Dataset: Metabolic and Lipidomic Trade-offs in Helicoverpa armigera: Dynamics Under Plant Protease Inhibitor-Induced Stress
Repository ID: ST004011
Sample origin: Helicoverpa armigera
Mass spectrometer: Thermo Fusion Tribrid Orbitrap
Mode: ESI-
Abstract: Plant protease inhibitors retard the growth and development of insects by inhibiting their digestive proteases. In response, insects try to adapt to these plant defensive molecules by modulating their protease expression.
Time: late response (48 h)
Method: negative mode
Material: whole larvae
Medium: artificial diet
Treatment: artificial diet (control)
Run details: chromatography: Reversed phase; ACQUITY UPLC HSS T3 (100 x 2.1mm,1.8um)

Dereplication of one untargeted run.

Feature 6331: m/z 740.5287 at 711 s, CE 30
peakList = [(140.011, 3), (196.038, 3), (277.217, 24, "C18H29O2-"), (279.233, 100, "C18H31O2-"), (281.249, 48, "C18H33O2-"), (283.264, 7, "C18H35O2-")]
Level 3: PE 18:1_18:2 | C41H76NO8P | [M-H]-.

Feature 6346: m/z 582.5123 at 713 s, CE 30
peakList = [(101.958, 7), (181.159, 9, "C12H21O-"), (195.186, 7), (202.899, 7), (219.768, 7), (293.285, 8, "C20H37O-"), (310.311, 11, "C20H40NO-"), (311.295, 10, "C20H39O2-"), (336.328, 40, "C22H42NO-"), (424.242, 8), (506.493, 15, "C33H64NO2- (C2H4O3 lost)"), (536.504, 100, "C34H66NO3- (CH2O2 lost)"), (542.438, 8), (556.691, 8)]
The ion is C35H68NO5-. Class: Sphingolipids.

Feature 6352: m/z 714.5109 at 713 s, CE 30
peakList = [(124.978, 2), (140.011, 7, "C2H7NO4P-"), (151.978, 2), (179.077, 2), (255.233, 22, "C16H31O2-"), (265.217, 4, "C17H29O2-"), (279.233, 100, "C18H31O2-"), (312.867, 2), (369.423, 2), (369.996, 2), (452.280, 4, "C21H43NO7P-"), (452.314, 3)]
PE 16:0_18:2, C39H74NO8P, [M-H]-; phosphatidylethanolamine by its class-specific fragments.

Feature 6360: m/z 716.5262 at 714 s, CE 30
peakList = [(140.012, 3), (253.217, 4, "C16H29O2-"), (255.233, 33, "C16H31O2-"), (281.249, 100, "C18H33O2-"), (452.278, 4, "C21H43NO7P-")]
[M-H]- of PE 16:0_18:1, C39H76NO8P (rule-based lipid annotation).

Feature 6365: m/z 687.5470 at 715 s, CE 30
peakList = [(78.959, 6, "O3P-"), (140.012, 40, "C2H7NO4P-"), (150.129, 1), (166.184, 1), (381.136, 2), (413.763, 2), (687.545, 100, "C38H76N2O6P- (precursor)")]
Ion C38H76N2O6P-, likely [M-H]- of C38H77N2O6P; structure open. Class: Organic phosphoric acids and derivatives.

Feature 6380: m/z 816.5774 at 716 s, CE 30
peakList = [(89.024, 3), (109.888, 2), (168.043, 2), (265.217, 15, "C17H29O2-"), (267.233, 9, "C17H31O2-"), (269.249, 40, "C17H33O2-"), (279.233, 100, "C18H31O2-"), (281.249, 13, "C18H33O2-"), (283.264, 5, "C18H35O2-"), (397.728, 2), (494.325, 6, "C24H49NO7P-"), (590.547, 4), (683.416, 2), (756.555, 11, "C42H79NO8P- (C2H4O2 lost)")]
PC 17:0_18:2, C43H82NO8P, [M+HCOO]-; phosphatidylcholine by its class-specific fragments. Chain lengths come from the fragments; sn-positions and double-bond positions are open.

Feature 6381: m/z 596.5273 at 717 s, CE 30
peakList = [(122.917, 6), (132.084, 6), (169.043, 7), (316.062, 6), (336.328, 7, "C22H42NO-"), (350.344, 14, "C23H44NO-"), (364.360, 13, "C24H46NO-"), (456.058, 6), (467.509, 6), (502.503, 8, "C34H64NO- (C2H6O4 lost)"), (520.513, 10, "C34H66NO2- (C2H4O3 lost)"), (535.680, 6), (550.521, 100, "C35H68NO3- (CH2O2 lost)")]
The ion is C36H70NO5-. Class: Sphingolipids.

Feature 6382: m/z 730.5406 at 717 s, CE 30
peakList = [(140.011, 4), (267.233, 10, "C17H31O2-"), (269.249, 37, "C17H33O2-"), (279.234, 7, "C18H31O2-"), (280.237, 13), (281.249, 100, "C18H33O2-"), (282.240, 2), (282.253, 7), (283.267, 2), (301.167, 3), (302.168, 3)]
PE 17:0_18:1, C40H78NO8P, [M-H]-; phosphatidylethanolamine by its class-specific fragments. Double-bond positions are not determined.
